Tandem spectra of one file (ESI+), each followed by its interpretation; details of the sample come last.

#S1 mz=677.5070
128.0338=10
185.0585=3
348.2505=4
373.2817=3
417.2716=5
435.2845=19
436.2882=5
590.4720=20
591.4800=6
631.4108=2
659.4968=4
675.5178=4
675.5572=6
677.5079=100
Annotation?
Likely formula C37H70N2O7 ([M+Na]+, ion C37H70N2NaO7+). Likely class: Carboxylic acids and derivatives. Retention 764 s.
Chance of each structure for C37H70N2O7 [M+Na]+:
  CC(C)CCCCCCCCCCCC(=O)OC(CCCCCCCCCCCC(C)C)CC(=O)NCC(=O)NC(CO)C(=O)O (48%)
  NAGlySer 15:0/17:0, CCCCCCCCCCCCCCC(=O)OC(CCCCCCCC)CCCCCCCC(=O)NCC(=O)NC(CO)C(=O)O (7%)
  CCCC(C)CCCCCCCCCC(CC(=O)NCC(=O)NC(CO)C(=O)O)OC(=O)CCCCCCCCCCCC(C)C (5%)
  none of these (40%)
Peak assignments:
  128.0338: C5H6NO3+
  185.0585: C12H9O2+
  348.2505: C19H35NNaO3+
  373.2817: C21H38N2NaO2+
  417.2716: C22H38N2NaO4+
  435.2845: C22H40N2NaO5+
  590.4720: C34H65NNaO5+
  659.4968: C37H68N2NaO6+
  677.5079: C37H70N2NaO7+ (precursor)

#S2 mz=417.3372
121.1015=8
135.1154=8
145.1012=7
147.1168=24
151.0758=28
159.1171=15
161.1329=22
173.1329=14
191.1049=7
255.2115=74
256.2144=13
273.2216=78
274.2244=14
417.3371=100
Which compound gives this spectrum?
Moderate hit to Tigogenin, CC1CCC2(OC1)OC1CC3C4CCC5CC(O)CCC5(C)C4CCC3(C)C1C2C; C27H44O3 as [M+H]+. The formula is firmer than the structure. (Lipids and lipid-like molecules / Prenol lipids). Retention 618 s.
Peak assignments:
  121.1015: C9H13+
  145.1012: C11H13+
  147.1168: C11H15+
  159.1171: C12H15+
  161.1329: C12H17+
  173.1329: C13H17+
  255.2115: C19H27+
  273.2216: C19H29O+
  417.3371: C27H45O3+ (precursor)

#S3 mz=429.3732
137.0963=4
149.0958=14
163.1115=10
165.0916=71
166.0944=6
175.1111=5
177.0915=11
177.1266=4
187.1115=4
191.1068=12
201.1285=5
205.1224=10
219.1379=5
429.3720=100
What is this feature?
Composition C29H49O2+; not identified further. Likely class: Prenol lipids. Retention 735 s.
Chance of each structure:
  Cc1c(C)c2c(c(C)c1O)C=CC(C)(CCCC(C)CCCC(C)CCCC(C)C)O2 as [M+H]+ (12%)
  Tocopherylquinone, CC1=C(C)C(=O)C(CCC(C)(O)CCCC(C)CCCC(C)CCCC(C)C)=C(C)C1=O as [M+H-H2O]+ (9%)
  Cc1c(C)c2c(c(C)c1O)CCC(C)(CCCC(C)CCCC(C)CCCC(C)(C)O)O2 as [M+H-H2O]+ (4%)
  13-hydroxy-alpha-tocopherol, Cc1c(C)c2c(c(C)c1O)CCC(C)(CCCC(C)CCCC(C)CCCC(C)CO)O2 as [M+H-H2O]+ (3%)
  none of these (72%)
Peak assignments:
  137.0963: C9H13O+
  149.0958: C10H13O+
  163.1115: C11H15O+
  165.0916: C10H13O2+
  175.1111: C12H15O+
  177.0915: C11H13O2+
  177.1266: C12H17O+
  187.1115: C13H15O+
  191.1068: C12H15O2+
  201.1285: C14H17O+
  205.1224: C13H17O2+
  219.1379: C14H19O2+
  429.3720: C29H49O2+ (precursor)

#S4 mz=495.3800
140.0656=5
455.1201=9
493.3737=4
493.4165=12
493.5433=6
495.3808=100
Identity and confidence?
Not annotated. Retention 617 s.

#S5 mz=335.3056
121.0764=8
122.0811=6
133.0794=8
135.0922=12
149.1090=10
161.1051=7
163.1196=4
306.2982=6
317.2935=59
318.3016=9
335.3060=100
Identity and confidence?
Likely formula C21H38N2O ([M+H]+, ion C21H39N2O+). Retention 647 s.
Peak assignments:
  121.0764: C7H9N2+
  135.0922: C8H11N2+
  317.2935: C21H37N2+
  318.3016: C21H38N2+•
  335.3060: C21H39N2O+ (precursor)

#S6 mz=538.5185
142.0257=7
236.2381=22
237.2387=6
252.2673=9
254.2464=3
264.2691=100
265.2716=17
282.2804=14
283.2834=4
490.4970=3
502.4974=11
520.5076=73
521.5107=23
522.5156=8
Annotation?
Cer 18:1;O2/16:0, C34H67NO3, [M+H]+; ceramide by its class-specific fragments. Double-bond positions are not determined. Retention 612 s.
Peak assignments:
  236.2381: C16H30N+
  252.2673: C17H34N+
  264.2691: C18H34N+
  282.2804: C18H36NO+
  502.4974: C34H64NO+
  520.5076: C34H66NO2+

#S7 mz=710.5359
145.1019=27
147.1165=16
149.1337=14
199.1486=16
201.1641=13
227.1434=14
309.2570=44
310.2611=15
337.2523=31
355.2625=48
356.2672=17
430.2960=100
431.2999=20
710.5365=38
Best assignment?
Likely formula C44H71NO6 ([M+H]+, ion C44H72NO6+). Likely class: Steroids and steroid derivatives. Retention 719 s.
Chance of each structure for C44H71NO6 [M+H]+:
  CCCCCC=CCC=CCCCCCCCC(=O)OC1CCC2(C)C(CCC3C2CC(=O)C2(C)C(C(C)CCC(=O)NCC(=O)O)CCC32)C1 (in silico) (16%)
  none of these (84%)
Peak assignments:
  145.1019: C11H13+
  147.1165: C11H15+
  199.1486: C15H19+
  201.1641: C15H21+
  227.1434: C16H19O+
  309.2570: C23H33+
  337.2523: C24H33O+
  355.2625: C24H35O2+
  430.2960: C26H40NO4+
  710.5365: C44H72NO6+ (precursor)

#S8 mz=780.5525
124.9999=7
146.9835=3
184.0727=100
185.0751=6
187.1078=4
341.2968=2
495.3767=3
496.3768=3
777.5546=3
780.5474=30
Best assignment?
Likely formula C44H78NO8P ([M+H]+, ion C44H79NO8P+). Likely class: Glycerophospholipids. Retention 613 s.
Peak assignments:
  124.9999: C2H6O4P+
  184.0727: C5H15NO4P+
  780.5474: C44H79NO8P+ (precursor)

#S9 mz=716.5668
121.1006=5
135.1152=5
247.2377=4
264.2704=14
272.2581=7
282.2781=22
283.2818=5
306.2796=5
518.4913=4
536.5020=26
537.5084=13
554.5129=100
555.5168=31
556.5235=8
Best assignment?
[M+H-H2O]+ of HexCer 34:0;O4, C40H79NO10. Retention 699 s.
Peak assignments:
  121.1006: C9H13+
  272.2581: C16H34NO2+
  282.2781: C18H36NO+
  306.2796: C20H36NO+
  518.4913: C34H64NO2+
  536.5020: C34H66NO3+
  554.5129: C34H68NO4+

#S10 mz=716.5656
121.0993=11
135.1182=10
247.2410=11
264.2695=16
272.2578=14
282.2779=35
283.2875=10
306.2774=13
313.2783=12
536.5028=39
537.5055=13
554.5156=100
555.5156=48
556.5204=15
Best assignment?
[M+H-H2O]+ of HexCer 34:0;O4, C40H79NO10. Retention 701 s.
Peak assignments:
  247.2410: C18H31+
  264.2695: C18H34N+
  272.2578: C16H34NO2+
  282.2779: C18H36NO+
  306.2774: C20H36NO+
  536.5028: C34H66NO3+
  554.5156: C34H68NO4+
  555.5156: C38H67O2+

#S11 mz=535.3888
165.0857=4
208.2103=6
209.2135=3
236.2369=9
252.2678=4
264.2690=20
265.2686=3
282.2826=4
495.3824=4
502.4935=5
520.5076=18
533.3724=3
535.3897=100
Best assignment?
No confident match or formula. Retention 625 s.

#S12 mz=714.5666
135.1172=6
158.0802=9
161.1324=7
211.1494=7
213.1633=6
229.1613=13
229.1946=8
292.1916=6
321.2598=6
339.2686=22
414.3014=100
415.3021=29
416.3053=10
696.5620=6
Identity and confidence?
Likely formula C44H75NO6 ([M+H]+, ion C44H76NO6+). Likely class: Steroids and steroid derivatives. Retention 786 s.
Chance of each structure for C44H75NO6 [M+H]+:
  CCCCCCCCC=CCCCCCCCC(=O)OC1CCC2(C)C(CCC3C2CC(O)C2(C)C(C(C)CCC(=O)NCC(=O)O)CCC32)C1 (in silico) (14%)
  none of these (86%)
Peak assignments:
  135.1172: C10H15+
  158.0802: C7H12NO3+
  161.1324: C12H17+
  213.1633: C16H21+
  229.1946: C17H25+
  292.1916: C17H26NO3+
  339.2686: C24H35O+
  414.3014: C26H40NO3+

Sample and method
Organism: Homo sapiens
MS platform: maXis
Study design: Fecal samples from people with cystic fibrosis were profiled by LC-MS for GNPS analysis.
Clinical group: cystic fibrosis
Material: feces
Project: CF Fecal study
